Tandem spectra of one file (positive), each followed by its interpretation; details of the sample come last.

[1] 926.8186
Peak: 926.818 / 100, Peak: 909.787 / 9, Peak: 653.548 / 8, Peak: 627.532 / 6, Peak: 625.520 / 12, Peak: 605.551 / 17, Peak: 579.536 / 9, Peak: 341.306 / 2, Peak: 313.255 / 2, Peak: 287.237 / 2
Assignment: [M+NH4]+ of TG 56:5, C59H104O6 (rule-based lipid annotation). Elutes at 10.6 min.

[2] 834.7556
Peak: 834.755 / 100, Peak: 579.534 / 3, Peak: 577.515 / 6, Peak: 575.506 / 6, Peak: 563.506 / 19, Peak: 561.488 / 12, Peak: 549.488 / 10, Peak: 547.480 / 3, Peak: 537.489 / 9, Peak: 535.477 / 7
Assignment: Lipid: TG 49:2 (C52H96O6, [M+NH4]+). Elutes at 10.3 min.

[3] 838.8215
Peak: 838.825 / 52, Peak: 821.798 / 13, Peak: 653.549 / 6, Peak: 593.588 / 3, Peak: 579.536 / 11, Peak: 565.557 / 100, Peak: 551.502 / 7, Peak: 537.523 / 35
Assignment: Main product ions: 821.798 C53H105O5+, 565.557 C37H73O3+, 537.523 C35H69O3+. Tentative composition C53H108NO5+. Elutes at 11.2 min.

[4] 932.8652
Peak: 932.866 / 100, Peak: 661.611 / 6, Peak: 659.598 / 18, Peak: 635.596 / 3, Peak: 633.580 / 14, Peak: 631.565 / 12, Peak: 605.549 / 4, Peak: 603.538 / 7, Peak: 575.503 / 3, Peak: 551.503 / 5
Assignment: Lipid: TG 56:2 (C59H110O6, [M+NH4]+). Sum composition; the individual chains are not resolved. Elutes at 11.1 min.

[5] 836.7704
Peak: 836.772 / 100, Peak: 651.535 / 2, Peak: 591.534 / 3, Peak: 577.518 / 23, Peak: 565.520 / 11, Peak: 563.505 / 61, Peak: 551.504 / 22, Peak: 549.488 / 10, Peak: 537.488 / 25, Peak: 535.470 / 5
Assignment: Lipid: TG 49:1 (C52H98O6, [M+NH4]+). Sum composition; the individual chains are not resolved. Elutes at 10.5 min.

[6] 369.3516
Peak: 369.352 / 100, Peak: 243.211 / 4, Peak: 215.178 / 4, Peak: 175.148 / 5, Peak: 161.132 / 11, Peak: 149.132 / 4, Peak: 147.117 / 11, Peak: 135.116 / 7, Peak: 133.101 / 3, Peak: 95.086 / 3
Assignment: Fragments: 161.132 C12H17+, 147.117 C11H15+, 135.116 C10H15+. The ion is C27H45+. Likely class: Steroids and steroid derivatives. Elutes at 11.2 min.

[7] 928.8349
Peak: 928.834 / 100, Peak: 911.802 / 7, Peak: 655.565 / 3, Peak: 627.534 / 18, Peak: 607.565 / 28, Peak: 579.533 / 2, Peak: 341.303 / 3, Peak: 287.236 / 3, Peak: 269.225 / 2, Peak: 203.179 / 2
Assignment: triacylglycerol; TG 56:4; C59H106O6; [M+NH4]+. Elutes at 10.8 min.

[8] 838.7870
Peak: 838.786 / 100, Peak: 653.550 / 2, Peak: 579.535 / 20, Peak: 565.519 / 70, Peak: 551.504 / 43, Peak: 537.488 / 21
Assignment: Lipid: TG 49:0 (C52H100O6, [M+NH4]+). Elutes at 10.7 min.

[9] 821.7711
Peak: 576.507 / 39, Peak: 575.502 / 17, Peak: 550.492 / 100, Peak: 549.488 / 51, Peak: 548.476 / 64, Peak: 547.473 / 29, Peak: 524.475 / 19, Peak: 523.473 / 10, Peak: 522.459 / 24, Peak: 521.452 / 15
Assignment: No confident match or formula. Elutes at 10.1 min.

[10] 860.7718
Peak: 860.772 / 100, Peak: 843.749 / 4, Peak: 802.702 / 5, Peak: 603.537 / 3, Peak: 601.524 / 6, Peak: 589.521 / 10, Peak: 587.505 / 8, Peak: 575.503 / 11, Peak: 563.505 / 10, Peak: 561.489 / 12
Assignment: triacylglycerol; TG 51:3; C54H98O6; [M+NH4]+. Elutes at 10.3 min.

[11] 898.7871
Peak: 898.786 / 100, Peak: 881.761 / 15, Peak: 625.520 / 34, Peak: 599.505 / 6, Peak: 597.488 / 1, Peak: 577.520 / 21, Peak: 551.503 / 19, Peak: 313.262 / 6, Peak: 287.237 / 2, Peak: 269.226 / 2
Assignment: Assigned ions: 625.520 C41H69O4+, 577.520 C37H69O4+, 551.503 C35H67O4+. Lipid: TG 54:5 (C57H100O6, [M+NH4]+). Only the total of carbons and double bonds is known. Elutes at 10.3 min.

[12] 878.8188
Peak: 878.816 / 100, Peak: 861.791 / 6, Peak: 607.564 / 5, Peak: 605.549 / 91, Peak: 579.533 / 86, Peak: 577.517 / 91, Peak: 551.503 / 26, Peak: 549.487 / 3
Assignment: Assigned ions: 605.549 C39H73O4+, 579.533 C37H71O4+, 577.517 C37H69O4+, 551.503 C35H67O4+. triacylglycerol; TG 52:1; C55H104O6; [M+NH4]+. Elutes at 10.8 min.

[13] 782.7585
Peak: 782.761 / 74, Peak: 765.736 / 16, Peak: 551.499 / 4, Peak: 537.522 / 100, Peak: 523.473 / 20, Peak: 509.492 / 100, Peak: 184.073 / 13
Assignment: Ion C49H100NO5+, likely [M+NH4]+ of C49H96O5; structure open. Likely class: Glycerolipids. Elutes at 10.7 min.

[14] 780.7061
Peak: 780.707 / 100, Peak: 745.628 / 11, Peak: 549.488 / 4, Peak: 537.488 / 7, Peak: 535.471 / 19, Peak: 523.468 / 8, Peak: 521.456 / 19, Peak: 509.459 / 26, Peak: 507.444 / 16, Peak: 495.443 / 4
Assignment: Fragments: 537.488 C34H65O4+, 535.471 C34H63O4+, 521.456 C33H61O4+, 509.459 C32H61O4+, 507.444 C32H59O4+, 495.443 C31H59O4+. triacylglycerol; TG 45:1; C48H90O6; [M+NH4]+. Sum composition; the individual chains are not resolved. Elutes at 9.9 min.

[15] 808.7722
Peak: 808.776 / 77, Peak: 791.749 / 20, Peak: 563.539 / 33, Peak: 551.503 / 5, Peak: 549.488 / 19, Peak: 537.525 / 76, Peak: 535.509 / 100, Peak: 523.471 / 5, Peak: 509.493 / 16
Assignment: Fragments: 791.749 C51H99O5+, 563.539 C37H71O3+, 537.525 C35H69O3+, 535.509 C35H67O3+. Ion C51H102NO5+, likely [M+NH4]+ of C51H98O5; structure open. Likely class: Glycerolipids. Elutes at 10.7 min.

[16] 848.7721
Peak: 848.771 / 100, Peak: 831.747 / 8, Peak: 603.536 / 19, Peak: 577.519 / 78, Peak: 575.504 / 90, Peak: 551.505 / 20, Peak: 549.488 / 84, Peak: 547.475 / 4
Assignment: Fragment formulas: 831.747 C53H99O6+, 603.536 C39H71O4+, 577.519 C37H69O4+, 575.504 C37H67O4+, 551.505 C35H67O4+, 549.488 C35H65O4+. Lipid: TG 50:2 (C53H98O6, [M+NH4]+). Only the total of carbons and double bonds is known. Elutes at 10.3 min.

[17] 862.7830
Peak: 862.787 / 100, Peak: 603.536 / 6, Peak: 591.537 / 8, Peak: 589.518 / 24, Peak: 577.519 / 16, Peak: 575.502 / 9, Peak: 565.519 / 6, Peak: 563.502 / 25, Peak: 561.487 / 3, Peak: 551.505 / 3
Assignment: Lipid: TG 51:2 (C54H100O6, [M+NH4]+). Only the total of carbons and double bonds is known. Elutes at 10.5 min.

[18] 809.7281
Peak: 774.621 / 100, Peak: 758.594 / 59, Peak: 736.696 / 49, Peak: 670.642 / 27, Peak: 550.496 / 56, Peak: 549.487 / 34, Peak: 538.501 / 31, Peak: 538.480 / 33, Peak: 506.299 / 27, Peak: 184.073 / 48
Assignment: Unassigned. Elutes at 10.1 min.

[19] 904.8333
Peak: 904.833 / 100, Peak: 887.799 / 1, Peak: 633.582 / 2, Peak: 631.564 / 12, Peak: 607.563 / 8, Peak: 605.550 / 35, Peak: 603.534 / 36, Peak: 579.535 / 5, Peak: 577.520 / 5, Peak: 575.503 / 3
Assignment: Level 3: TG 54:2 | C57H106O6 | [M+NH4]+. Only the total of carbons and double bonds is known. Elutes at 10.8 min.

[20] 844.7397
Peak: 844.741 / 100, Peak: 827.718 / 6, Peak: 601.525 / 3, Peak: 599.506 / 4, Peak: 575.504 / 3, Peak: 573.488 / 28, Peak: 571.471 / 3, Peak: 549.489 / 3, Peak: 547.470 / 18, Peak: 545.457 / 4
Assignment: Level 3: TG 50:4 | C53H94O6 | [M+NH4]+. Only the total of carbons and double bonds is known. Elutes at 9.9 min.

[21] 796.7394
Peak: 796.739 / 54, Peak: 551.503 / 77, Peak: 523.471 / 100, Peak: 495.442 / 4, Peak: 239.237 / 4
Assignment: triacylglycerol; TG 46:0; C49H94O6; [M+NH4]+. Only the total of carbons and double bonds is known. Elutes at 10.3 min.

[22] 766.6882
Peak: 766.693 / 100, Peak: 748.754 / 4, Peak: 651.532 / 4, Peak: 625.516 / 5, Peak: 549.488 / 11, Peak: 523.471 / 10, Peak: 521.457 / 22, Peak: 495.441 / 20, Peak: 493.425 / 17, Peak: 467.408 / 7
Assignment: Assigned ions: 521.457 C33H61O4+, 495.441 C31H59O4+. triacylglycerol; TG 44:1; C47H88O6; [M+NH4]+. Elutes at 9.8 min.

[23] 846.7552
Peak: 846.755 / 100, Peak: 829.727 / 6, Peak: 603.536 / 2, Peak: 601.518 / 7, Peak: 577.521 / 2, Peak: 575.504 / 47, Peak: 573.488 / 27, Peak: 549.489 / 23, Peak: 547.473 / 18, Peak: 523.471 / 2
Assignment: Fragment formulas: 575.504 C37H67O4+, 573.488 C37H65O4+. [M+NH4]+ of TG 50:3, C53H96O6 (rule-based lipid annotation). Elutes at 10.2 min.

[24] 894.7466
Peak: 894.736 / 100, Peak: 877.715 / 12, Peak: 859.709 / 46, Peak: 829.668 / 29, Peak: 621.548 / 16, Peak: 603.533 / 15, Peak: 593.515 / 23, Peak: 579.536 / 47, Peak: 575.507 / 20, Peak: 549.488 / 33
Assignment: Unknown. Elutes at 10.1 min.

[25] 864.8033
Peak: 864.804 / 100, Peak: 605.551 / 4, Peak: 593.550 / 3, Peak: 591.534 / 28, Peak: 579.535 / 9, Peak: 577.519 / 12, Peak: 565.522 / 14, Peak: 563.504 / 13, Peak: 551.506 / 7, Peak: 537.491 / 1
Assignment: [M+NH4]+ of TG 51:1, C54H102O6 (rule-based lipid annotation). Only the total of carbons and double bonds is known. Elutes at 10.7 min.

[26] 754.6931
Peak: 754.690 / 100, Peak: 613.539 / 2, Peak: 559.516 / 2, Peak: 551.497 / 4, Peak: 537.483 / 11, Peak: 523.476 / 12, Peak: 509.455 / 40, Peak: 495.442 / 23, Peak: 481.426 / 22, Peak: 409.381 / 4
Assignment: [M+NH4]+ of TG 43:0, C46H88O6 (rule-based lipid annotation). Elutes at 9.9 min.

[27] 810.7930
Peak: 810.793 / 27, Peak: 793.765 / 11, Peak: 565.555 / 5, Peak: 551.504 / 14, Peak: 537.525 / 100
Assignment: Peaks explained: 793.765 C51H101O5+, 565.555 C37H73O3+, 537.525 C35H69O3+. Tentative composition C51H104NO5+. Elutes at 10.9 min.

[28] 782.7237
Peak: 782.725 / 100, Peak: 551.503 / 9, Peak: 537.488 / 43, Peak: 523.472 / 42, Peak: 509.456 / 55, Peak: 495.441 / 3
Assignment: triacylglycerol; TG 45:0; C48H92O6; [M+NH4]+. Elutes at 10.2 min.

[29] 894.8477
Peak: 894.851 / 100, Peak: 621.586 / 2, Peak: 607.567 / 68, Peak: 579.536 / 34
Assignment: Assigned ions: 607.567 C39H75O4+, 579.536 C37H71O4+. [M+NH4]+ of TG 53:0, C56H108O6 (rule-based lipid annotation). Only the total of carbons and double bonds is known. Elutes at 11.1 min.

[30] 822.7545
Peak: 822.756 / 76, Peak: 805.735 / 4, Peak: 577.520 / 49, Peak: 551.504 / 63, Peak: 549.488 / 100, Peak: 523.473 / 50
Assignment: Lipid: TG 48:1 (C51H96O6, [M+NH4]+). Only the total of carbons and double bonds is known. Elutes at 10.3 min.

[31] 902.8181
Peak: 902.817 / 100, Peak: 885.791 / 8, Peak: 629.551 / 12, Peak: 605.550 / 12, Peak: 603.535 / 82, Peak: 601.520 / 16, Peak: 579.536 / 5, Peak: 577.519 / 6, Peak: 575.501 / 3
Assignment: Assigned ions: 885.791 C57H105O6+, 629.551 C41H73O4+, 605.550 C39H73O4+, 603.535 C39H71O4+, 601.520 C39H69O4+, 577.519 C37H69O4+. triacylglycerol; TG 54:3; C57H104O6; [M+NH4]+. Sum composition; the individual chains are not resolved. Elutes at 10.6 min.

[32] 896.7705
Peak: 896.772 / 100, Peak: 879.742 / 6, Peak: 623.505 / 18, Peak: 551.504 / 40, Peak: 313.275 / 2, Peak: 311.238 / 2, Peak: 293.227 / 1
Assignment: [M+NH4]+ of TG 54:6, C57H98O6 (rule-based lipid annotation). Sum composition; the individual chains are not resolved. Elutes at 10.3 min.

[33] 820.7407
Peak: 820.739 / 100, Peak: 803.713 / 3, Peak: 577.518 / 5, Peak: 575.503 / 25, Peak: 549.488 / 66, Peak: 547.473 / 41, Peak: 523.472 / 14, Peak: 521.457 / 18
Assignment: Peaks explained: 549.488 C35H65O4+, 547.473 C35H63O4+. Lipid: TG 48:2 (C51H94O6, [M+NH4]+). Elutes at 10.1 min.

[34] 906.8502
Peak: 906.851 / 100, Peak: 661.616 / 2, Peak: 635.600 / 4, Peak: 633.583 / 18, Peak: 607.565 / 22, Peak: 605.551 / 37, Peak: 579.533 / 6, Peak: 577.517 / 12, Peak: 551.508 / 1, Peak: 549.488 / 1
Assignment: triacylglycerol; TG 54:1; C57H108O6; [M+NH4]+. Elutes at 11.0 min.

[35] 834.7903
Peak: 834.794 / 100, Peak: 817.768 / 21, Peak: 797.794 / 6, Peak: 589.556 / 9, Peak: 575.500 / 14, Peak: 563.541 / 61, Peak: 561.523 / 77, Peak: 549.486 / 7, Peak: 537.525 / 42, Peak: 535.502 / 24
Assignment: Assigned ions: 817.768 C53H101O5+, 563.541 C37H71O3+, 561.523 C37H69O3+, 537.525 C35H69O3+. Ion C53H104NO5+, likely [M+NH4]+ of C53H100O5; structure open. Likely class: Glycerolipids. Elutes at 10.7 min.

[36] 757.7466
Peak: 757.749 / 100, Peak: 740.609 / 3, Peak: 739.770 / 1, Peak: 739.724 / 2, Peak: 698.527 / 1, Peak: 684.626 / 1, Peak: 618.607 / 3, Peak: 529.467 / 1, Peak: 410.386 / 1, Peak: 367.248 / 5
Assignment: Not annotated. Elutes at 10.0 min.

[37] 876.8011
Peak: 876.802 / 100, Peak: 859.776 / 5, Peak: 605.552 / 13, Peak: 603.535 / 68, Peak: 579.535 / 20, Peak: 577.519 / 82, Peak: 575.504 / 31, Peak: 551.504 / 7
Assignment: Assigned ions: 605.552 C39H73O4+, 603.535 C39H71O4+, 579.535 C37H71O4+, 577.519 C37H69O4+, 575.504 C37H67O4+, 551.504 C35H67O4+. Level 3: TG 52:2 | C55H102O6 | [M+NH4]+. Only the total of carbons and double bonds is known. Elutes at 10.6 min.

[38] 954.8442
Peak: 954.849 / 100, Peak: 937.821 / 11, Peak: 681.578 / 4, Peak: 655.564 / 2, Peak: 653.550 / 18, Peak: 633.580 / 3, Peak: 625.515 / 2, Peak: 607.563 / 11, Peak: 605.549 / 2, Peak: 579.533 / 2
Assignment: Level 3: TG 58:5 | C61H108O6 | [M+NH4]+. Only the total of carbons and double bonds is known. Elutes at 10.8 min.

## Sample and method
Species: Mus musculus
This injection: method: QTOF positive mode; genotype: wild type; material: macrophages; treatment: BSA (control)
Title: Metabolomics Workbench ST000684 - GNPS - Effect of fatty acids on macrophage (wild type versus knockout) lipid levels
